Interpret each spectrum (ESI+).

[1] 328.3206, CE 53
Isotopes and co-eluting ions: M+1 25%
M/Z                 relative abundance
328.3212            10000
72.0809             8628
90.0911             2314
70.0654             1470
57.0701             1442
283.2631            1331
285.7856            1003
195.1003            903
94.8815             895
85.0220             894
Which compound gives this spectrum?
Ion C20H42NO2+, likely [M+H]+ of C20H41NO2; structure open. Likely class: Fatty Acyls. Estimated probability 0.96. tR 23.8 min.
Annotated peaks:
57.0701 C4H9+
70.0654 C4H8N+
72.0809 C4H10N+
90.0911 C4H12NO+
283.2631 C18H35O2+ loss of C2H7N
328.3212 C20H42NO2+ (precursor)
Chance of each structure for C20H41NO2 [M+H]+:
2-(dimethylamino)ethyl hexadecanoate, CCCCCCCCCCCCCCCC(=O)OCCN(C)C, p=0.16
1-(dimethylamino)ethyl hexadecanoate, CCCCCCCCCCCCCCCC(=O)OC(C)N(C)C, p=0.09
other, p=0.75

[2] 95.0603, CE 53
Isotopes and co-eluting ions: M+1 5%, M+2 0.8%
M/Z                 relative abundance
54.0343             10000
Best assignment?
Composition C5H7N2+; not identified further. Estimated probability 1.00. tR 23.8 min.
Annotated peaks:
54.0343 C3H4N+ loss of C2H3N

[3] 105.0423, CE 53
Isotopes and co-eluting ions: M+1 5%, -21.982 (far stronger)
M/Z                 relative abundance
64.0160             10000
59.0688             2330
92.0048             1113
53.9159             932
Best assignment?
Composition C4H6N2Na+; not identified further. This ion alone may not settle the call. Estimated probability 0.98. tR 23.9 min.
Annotated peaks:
64.0160 C2H3NNa+ loss of C2H3N

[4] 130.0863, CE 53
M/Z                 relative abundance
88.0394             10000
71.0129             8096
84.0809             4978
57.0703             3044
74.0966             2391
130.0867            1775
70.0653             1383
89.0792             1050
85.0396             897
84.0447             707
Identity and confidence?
Ion C6H12NO2+, likely [M+H]+ of C6H11NO2; structure open. Likely class: Carboxylic acids and derivatives. Estimated probability 0.96. tR 23.9 min.
Annotated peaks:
57.0703 C4H9+ loss of C2H3NO2
70.0653 C4H8N+ loss of C2H4O2
71.0129 C3H3O2+ loss of C3H9N
74.0966 C4H12N+ loss of C2O2
84.0447 C4H6NO+ loss of C2H6O
84.0809 C5H10N+ loss of CH2O2
88.0394 C3H6NO2+ loss of C3H6
130.0867 C6H12NO2+ (precursor)
Chance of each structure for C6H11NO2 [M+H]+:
Pipecolic acid, O=C(O)C1CCCCN1, p=0.33
2-iminohexanoic acid, CCCCC(=N)C(=O)O, p=0.04
other, p=0.63

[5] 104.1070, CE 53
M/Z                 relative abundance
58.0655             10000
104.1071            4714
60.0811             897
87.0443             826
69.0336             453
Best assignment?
Composition C5H14NO+; not identified further. Likely class: Organonitrogen compounds. Estimated probability 1.00. tR 23.9 min.
Annotated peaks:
58.0655 C3H8N+ loss of C2H6O
60.0811 C3H10N+ loss of C2H4O
104.1071 C5H14NO+ (precursor)

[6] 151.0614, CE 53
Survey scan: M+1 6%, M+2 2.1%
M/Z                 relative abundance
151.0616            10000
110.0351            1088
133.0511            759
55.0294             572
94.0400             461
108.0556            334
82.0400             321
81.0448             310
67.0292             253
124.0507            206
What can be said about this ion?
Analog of Hypoxanthine (O=c1[nH]cnc2[nH]cnc12); mass difference +14.0157, +CH2. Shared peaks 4, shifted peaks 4. Ion C6H7N4O+, neutral C6H6N4O. The formula is firmer than the structure. tR 24.0 min.
Annotated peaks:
55.0294 C2H3N2+ loss of C4H4N2O
67.0292 C3H3N2+ loss of C3H4N2O
81.0448 C4H5N2+ loss of C2H2N2O
82.0400 C3H4N3+ loss of C3H3NO
94.0400 C4H4N3+ loss of C2H3NO
108.0556 C5H6N3+ loss of HNCO
110.0351 C4H4N3O+ loss of C2H3N
124.0507 C5H6N3O+ loss of HCN
133.0511 C6H5N4+ loss of H2O
151.0616 C6H7N4O+ (precursor)

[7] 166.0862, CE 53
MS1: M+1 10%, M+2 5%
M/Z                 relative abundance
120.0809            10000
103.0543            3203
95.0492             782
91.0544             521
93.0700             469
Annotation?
Neutral formula C9H11NO2 ([M+H]+); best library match Phenylalanine, SMILES C(=O)(O)C(N)Cc1ccccc1. Class: Organic acids and derivatives / Carboxylic acids and derivatives. tR 24.0 min.
Annotated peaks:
91.0544 C7H7+ benzyl/tropylium
93.0700 C7H9+ loss of C2H3NO2
95.0492 C6H7O+ loss of C3H5NO
103.0543 C8H7+ loss of CH5NO2
120.0809 C8H10N+ phenylalanine immonium

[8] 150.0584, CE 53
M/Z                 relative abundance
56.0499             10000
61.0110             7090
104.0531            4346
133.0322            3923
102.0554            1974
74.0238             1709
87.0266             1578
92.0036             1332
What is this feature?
[M+H]+ of Methionine (C5H11NO2S); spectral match. CSCCC(N)C(=O)O. (Organic acids and derivatives > Carboxylic acids and derivatives). tR 24.1 min.
Annotated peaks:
56.0499 C3H6N+ loss of C2H6O2S
61.0110 C2H5S+ loss of C3H7NO2
74.0238 C2H4NO2+ loss of C3H8S
87.0266 C4H7S+ loss of CH5NO2
102.0554 C4H8NO2+ loss of CH4S
104.0531 C4H10NS+ loss of CH2O2
133.0322 C5H9O2S+ loss of NH3

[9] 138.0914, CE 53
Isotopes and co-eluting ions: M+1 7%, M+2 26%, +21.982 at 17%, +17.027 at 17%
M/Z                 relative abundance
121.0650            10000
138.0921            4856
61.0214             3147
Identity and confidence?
Composition C8H12NO+; not identified further. Estimated probability 1.00. tR 24.1 min.
Annotated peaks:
121.0650 C8H9O+ loss of NH3
138.0921 C8H12NO+ (precursor)

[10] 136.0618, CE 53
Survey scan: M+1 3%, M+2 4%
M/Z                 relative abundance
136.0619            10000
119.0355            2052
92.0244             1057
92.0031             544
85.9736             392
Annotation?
Composition C5H6N5+; not identified further. Likely class: Imidazopyrimidines. Estimated probability 1.00. tR 24.1 min.
Annotated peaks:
92.0244 C4H2N3+ loss of CH4N2
119.0355 C5H3N4+ loss of NH3
136.0619 C5H6N5+ (precursor)

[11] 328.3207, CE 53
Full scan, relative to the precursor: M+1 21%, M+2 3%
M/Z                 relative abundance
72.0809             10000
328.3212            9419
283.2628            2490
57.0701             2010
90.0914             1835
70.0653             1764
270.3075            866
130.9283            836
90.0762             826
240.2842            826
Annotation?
Ion C20H42NO2+, likely [M+H]+ of C20H41NO2; structure open. Likely class: Fatty Acyls. Estimated probability 0.96. tR 24.1 min.
Annotated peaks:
57.0701 C4H9+
70.0653 C4H8N+
72.0809 C4H10N+
90.0914 C4H12NO+
283.2628 C18H35O2+ loss of C2H7N
328.3212 C20H42NO2+ (precursor)
Chance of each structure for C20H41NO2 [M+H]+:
2-(dimethylamino)ethyl hexadecanoate, CCCCCCCCCCCCCCCC(=O)OCCN(C)C, p=0.16
1-(dimethylamino)ethyl hexadecanoate, CCCCCCCCCCCCCCCC(=O)OC(C)N(C)C, p=0.09
other, p=0.75

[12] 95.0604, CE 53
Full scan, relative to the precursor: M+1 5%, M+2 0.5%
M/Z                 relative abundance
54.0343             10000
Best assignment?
Composition C5H7N2+; not identified further. Estimated probability 1.00. tR 24.2 min.
Annotated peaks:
54.0343 C3H4N+ loss of C2H3N

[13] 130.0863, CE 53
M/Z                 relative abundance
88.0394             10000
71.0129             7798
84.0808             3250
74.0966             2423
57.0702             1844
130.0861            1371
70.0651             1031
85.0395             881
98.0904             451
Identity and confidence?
Ion C6H12NO2+, likely [M+H]+ of C6H11NO2; structure open. Estimated probability 0.94. tR 24.2 min.
Annotated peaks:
57.0702 C4H9+ loss of C2H3NO2
70.0651 C4H8N+ loss of C2H4O2
71.0129 C3H3O2+ loss of C3H9N
74.0966 C4H12N+ loss of C2O2
84.0808 C5H10N+ loss of CH2O2
88.0394 C3H6NO2+ loss of C3H6
130.0861 C6H12NO2+ (precursor)
Chance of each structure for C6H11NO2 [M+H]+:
CC(C)NC(=O)C=CO (in silico), p=0.09
3-propoxyprop-2-enamide, CCCOC=CC(N)=O, p=0.03
3-hydroxy-N-propylprop-2-enamide, CCCNC(=O)C=CO, p=0.03
other, p=0.85

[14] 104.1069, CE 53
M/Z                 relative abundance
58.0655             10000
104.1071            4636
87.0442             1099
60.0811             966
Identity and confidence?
Composition C5H14NO+; not identified further. Likely class: Organonitrogen compounds. Estimated probability 1.00. tR 24.3 min.
Annotated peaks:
58.0655 C3H8N+ loss of C2H6O
60.0811 C3H10N+ loss of C2H4O
104.1071 C5H14NO+ (precursor)

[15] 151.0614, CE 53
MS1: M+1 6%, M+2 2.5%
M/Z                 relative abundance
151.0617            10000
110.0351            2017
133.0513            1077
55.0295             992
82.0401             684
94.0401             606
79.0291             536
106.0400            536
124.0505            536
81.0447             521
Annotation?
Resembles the [M+H]+ spectrum of Hypoxanthine (O=c1[nH]cnc2[nH]cnc12, m/z 137.0458); the precursor differs by +CH2. 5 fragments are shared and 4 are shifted. Ion C6H7N4O+, neutral C6H6N4O. Treat the relationship as a lead only. tR 24.3 min.
Annotated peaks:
55.0295 C2H3N2+ loss of C4H4N2O
79.0291 C4H3N2+ loss of C2H4N2O
81.0447 C4H5N2+ loss of C2H2N2O
82.0401 C3H4N3+ loss of C3H3NO
94.0401 C4H4N3+ loss of C2H3NO
106.0400 C5H4N3+ loss of CH3NO
110.0351 C4H4N3O+ loss of C2H3N
124.0505 C5H6N3O+ loss of HCN
133.0513 C6H5N4+ loss of H2O
151.0617 C6H7N4O+ (precursor)

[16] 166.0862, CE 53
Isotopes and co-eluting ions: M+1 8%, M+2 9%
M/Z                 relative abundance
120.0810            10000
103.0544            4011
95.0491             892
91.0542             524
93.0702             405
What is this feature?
Phenylalanine, C9H11NO2, [M+H]+, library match (level 2). SMILES NC(Cc1ccccc1)C(=O)O. (Organic acids and derivatives / Carboxylic acids and derivatives). tR 24.4 min.
Annotated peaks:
91.0542 C7H7+ benzyl/tropylium
93.0702 C7H9+ loss of C2H3NO2
95.0491 C6H7O+ loss of C3H5NO
103.0544 C8H7+ loss of CH5NO2
120.0810 C8H10N+ phenylalanine immonium

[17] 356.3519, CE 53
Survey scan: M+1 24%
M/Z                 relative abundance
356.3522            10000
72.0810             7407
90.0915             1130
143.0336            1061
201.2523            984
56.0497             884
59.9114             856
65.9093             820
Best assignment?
Composition C22H46NO2+; not identified further. Estimated probability 0.97. tR 24.4 min.
Annotated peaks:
56.0497 C3H6N+
72.0810 C4H10N+
90.0915 C4H12NO+
356.3522 C22H46NO2+ (precursor)

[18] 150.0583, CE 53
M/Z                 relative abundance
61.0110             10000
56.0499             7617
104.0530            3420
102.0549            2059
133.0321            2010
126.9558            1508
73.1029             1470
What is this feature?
[M+H]+ of Methionine (C5H11NO2S); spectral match. NC(CCSC)C(=O)O. Compound class: Organic acids and derivatives > Carboxylic acids and derivatives. tR 24.5 min.
Annotated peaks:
56.0499 C3H6N+ loss of C2H6O2S
61.0110 C2H5S+ loss of C3H7NO2
102.0549 C4H8NO2+ loss of CH4S
104.0530 C4H10NS+ loss of CH2O2
133.0321 C5H9O2S+ loss of NH3

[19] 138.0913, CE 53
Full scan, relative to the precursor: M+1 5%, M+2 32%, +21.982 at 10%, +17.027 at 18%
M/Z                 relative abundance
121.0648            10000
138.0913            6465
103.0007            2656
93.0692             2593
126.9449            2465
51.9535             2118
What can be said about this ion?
Composition C8H12NO+; not identified further. Estimated probability 1.00. tR 24.5 min.
Annotated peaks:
93.0692 C7H9+ loss of CH3NO
121.0648 C8H9O+ loss of NH3
138.0913 C8H12NO+ (precursor)

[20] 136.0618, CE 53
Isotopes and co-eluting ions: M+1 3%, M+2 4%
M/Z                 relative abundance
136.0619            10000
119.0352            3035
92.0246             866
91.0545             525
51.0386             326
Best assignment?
Composition C5H6N5+; not identified further. Estimated probability 1.00. tR 24.5 min.
Annotated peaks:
92.0246 C4H2N3+ loss of CH4N2
119.0352 C5H3N4+ loss of NH3
136.0619 C5H6N5+ (precursor)

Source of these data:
Acquired on: Thermo Q Exactive Orbitrap
Run type: pooled QC
Sample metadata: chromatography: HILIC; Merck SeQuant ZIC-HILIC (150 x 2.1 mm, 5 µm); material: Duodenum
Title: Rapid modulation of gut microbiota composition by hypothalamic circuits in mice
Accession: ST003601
